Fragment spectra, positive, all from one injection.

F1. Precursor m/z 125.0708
(54.034,1)|(55.018,1)|(55.935,8)|(56.050,1)|
(67.054,1)|(68.049,3) C4H6N+ loss of C2H3NO|(69.045,6) C3H5N2+ loss of C3H4O|(69.070,1)|
(70.065,10) C4H8N+ loss of C2HNO|(79.018,1)|(79.054,1)|(80.049,1)|
(81.044,1)|(82.029,1)|(82.052,2)|(82.065,10) C5H8N+ loss of HNCO|
(83.060,1)|(84.081,1)|(94.065,1)|(96.068,3)|
(96.081,5)|(97.028,3)|(97.040,5) C4H5N2O+ loss of C2H4|(97.076,7) C5H9N2+ loss of CO|
(98.060,1)|(98.096,1)|(100.039,3)|(108.081,1)|
(109.040,2)|(110.047,46) C5H6N2O+•|(113.034,1)|(125.071,100) C6H9N2O+ precursor
Which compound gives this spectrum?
Likely formula C6H8N2O ([M+H]+, ion C6H9N2O+). Class: Diazines. (p = 0.98). RT 2.7 min.
Chance of each structure for C6H8N2O [M+H]+: 2-methoxy-3-methylpyrazine, COc1nccnc1C 10% | none of these 90%

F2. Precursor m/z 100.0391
(54.034,5) C3H4N+ loss of CH2O2|(55.018,16) C3H3O+ loss of CH3NO|(55.054,6)|(56.050,5) C3H6N+ loss of CO2|
(57.935,3)|(58.065,2)|(58.943,1)|(58.998,2)|
(59.049,2)|(71.060,4)|(72.044,100) C3H6NO+ loss of CO|(72.081,5)|
(75.945,1)|(77.008,2)|(82.014,2)|(82.029,8) C4H4NO+ loss of H2O|
(82.065,4)|(83.013,11) C4H3O2+ loss of NH3|(83.032,5)|(83.068,2)|
(83.086,2)|(88.004,9)|(89.002,7)|(97.009,8)|
(98.007,11)|(100.039,62) C4H6NO2+ precursor
Annotation?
Likely formula C4H5NO2 ([M+H]+, ion C4H6NO2+). (p = 0.94). RT 2.7 min.
Chance of each structure for C4H5NO2 [M+H]+: Succinimide, O=C1CCC(=O)N1 33% | 5-iminooxolan-2-one, N=C1CCC(=O)O1 12% | none of these 55%

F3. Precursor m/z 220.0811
(56.050,16) C3H6N+|(70.004,2)|(72.081,3)|(74.060,6) C3H8NO+|
(84.044,3) C4H6NO+|(88.039,4)|(90.948,3)|(101.024,9) C4H5O3+|
(102.055,100) C4H8NO2+|(114.091,3)|(117.958,3)|(120.065,15) C4H10NO3+|
(134.974,3)|(146.997,3)|(148.903,2)|(149.961,3)|
(157.105,3)|(162.158,3)|(163.977,3)|(174.112,16)|
(202.070,6) C8H12NO5+ loss of H2O|(220.082,10) C8H14NO6+ precursor
What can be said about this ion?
Level 3: C8H13NO6 | [M+H]+ | O-succinyl-homoserine or isomer | NC(CCOC(=O)CCC(=O)O)C(=O)O. Compound class: Carboxylic acids and derivatives. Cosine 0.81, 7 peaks. RT 2.7 min.

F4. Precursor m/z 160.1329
(55.054,4) C4H7+|(59.049,1) C3H7O+|(60.081,16) C3H10N+|(72.937,1)|
(82.963,1)|(83.049,3) C5H7O+ loss of C3H11NO|(86.060,1)|(90.947,1)|
(92.080,1)|(101.060,24) C5H9O2+ loss of C3H9N|(110.946,1)|(113.856,1)|
(113.964,5)|(114.055,2)|(114.074,1)|(115.964,1)|
(131.974,2)|(132.020,1)|(160.133,100) C8H18NO2+ precursor
Best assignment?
The ion is C8H18NO2+. (p = 1.00). RT 2.7 min.

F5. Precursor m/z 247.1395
(60.056,1)|(70.065,4) C4H8N+|(74.060,1) C3H8NO+|(90.055,1) C3H8NO2+|
(112.087,3) C5H10N3+|(113.071,3) C5H9N2O+|(114.055,2)|(115.086,4) C5H11N2O+|
(116.070,4) C5H10NO2+|(130.097,1) C5H12N3O+|(142.086,1) C7H12NO2+|(144.102,1) C7H14NO2+|
(158.092,3) C6H12N3O2+ loss of C3H7NO2|(175.119,18) C6H15N4O2+ loss of C3H4O2|(184.108,1) C8H14N3O2+ loss of CH5NO2|(187.107,8) C8H15N2O3+ loss of CH4N2O|
(188.091,19) C8H14NO4+ loss of CH5N3|(205.118,1) C8H17N2O4+ loss of CH2N2|(212.103,1) C9H14N3O3+ loss of H2O + NH3|(213.087,1)|
(229.129,2) C9H17N4O3+ loss of H2O|(230.113,3) C9H16N3O4+ loss of NH3|(247.140,100) C9H19N4O4+ precursor
Annotation?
Level 3: related to the [M+H]+ ion of a known compound, CCC(=O)NC(CCCN=C(N)N)C(=O)O, with +O (+15.9949 Da). Formula C9H18N4O4, [M+H]+. Most simply an extra oxygen (hydroxylated or oxidized form), position undetermined. The formula is firmer than the structure. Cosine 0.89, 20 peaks. RT 2.7 min.

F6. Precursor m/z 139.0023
(55.018,5) C3H3O+ loss of C3O3|(55.055,1)|(56.943,3)|(67.018,1)|
(68.997,100) C3HO2+ loss of C3H2O2|(72.937,5)|(83.049,1)|(90.948,4)|
(93.070,2)|(95.049,2)|(111.008,67) C5H3O3+ loss of CO|(111.044,2)|
(113.964,5)|(115.970,7)|(116.972,2)|(121.028,13)|
(121.042,2)|(122.026,2)|(122.060,2)|(129.018,7)|
(139.003,5) C6H3O4+ precursor
Identity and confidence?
The ion is C6H3O4+. This ion alone may not settle the call. (p = 0.98). RT 2.9 min.

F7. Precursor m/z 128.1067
(53.039,3)|(55.054,13) C4H7+ loss of C3H7NO|(55.935,17)|(56.050,4) C3H6N+ loss of C4H8O|
(57.045,6)|(68.050,3)|(68.982,4)|(69.070,4) C5H9+ loss of C2H5NO|
(70.065,9) C4H8N+ loss of C3H6O|(71.073,7)|(72.044,4) C3H6NO+ loss of C4H8|(80.049,3)|
(82.014,5)|(82.065,100) C5H8N+ loss of C2H6O|(83.085,3)|(85.076,5)|
(86.060,10) C4H8NO+ loss of C3H6|(86.079,7)|(86.993,14)|(88.968,4)|
(93.070,6) C7H9+ loss of H2O + NH3|(94.042,2)|(95.073,3)|(100.024,34)|
(100.076,21) C5H10NO+ loss of C2H4|(105.003,35)|(108.081,12)|(110.009,3)|
(110.060,8)|(110.096,35) C7H12N+ loss of H2O|(111.055,3)|(111.074,5)|
(116.972,2)|(118.035,19)|(123.013,11)|(128.107,54) C7H14NO+ precursor
Annotation?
The ion is C7H14NO+. (p = 0.99). RT 2.9 min.
Chance of each structure for C7H13NO [M+H]+: 3-imino-5-methylhexan-2-one, CC(=O)C(=N)CC(C)C 11% | 1-(pyrrolidin-1-yl)propan-2-one, CC(=O)CN1CCCC1 3% | none of these 86%

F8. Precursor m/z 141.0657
(51.940,2)|(55.935,19)|(55.946,5)|(56.965,3)|
(57.045,2)|(67.935,5)|(68.049,6) C4H6N+ loss of C2H3NO2|(71.940,3)|
(72.937,5)|(84.044,100) C4H6NO+ loss of C2H3NO|(85.076,8) C4H9N2+ loss of C2O2|(88.968,2)|
(90.948,4)|(95.060,5) C5H7N2+ loss of CH2O2|(95.085,3)|(96.044,39) C5H6NO+ loss of CH3NO|
(96.972,3)|(100.024,3)|(109.874,3)|(112.967,7)|
(113.071,4) C5H9N2O+ loss of CO|(114.956,4)|(115.970,6)|(116.972,14)|
(117.945,3)|(117.966,10)|(118.967,4)|(123.055,4) C6H7N2O+ loss of H2O|
(124.039,3)|(124.087,6)|(128.951,14)|(130.977,5)|
(132.967,3)|(135.955,6)|(141.065,41) C6H9N2O2+ precursor
What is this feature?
The ion is C6H9N2O2+. (p = 0.99). RT 2.9 min.

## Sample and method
Organism: Homo sapiens
Sample metadata: method: LC-MS/MS positive, data-dependent MS2 setting IE2; material: serum
Data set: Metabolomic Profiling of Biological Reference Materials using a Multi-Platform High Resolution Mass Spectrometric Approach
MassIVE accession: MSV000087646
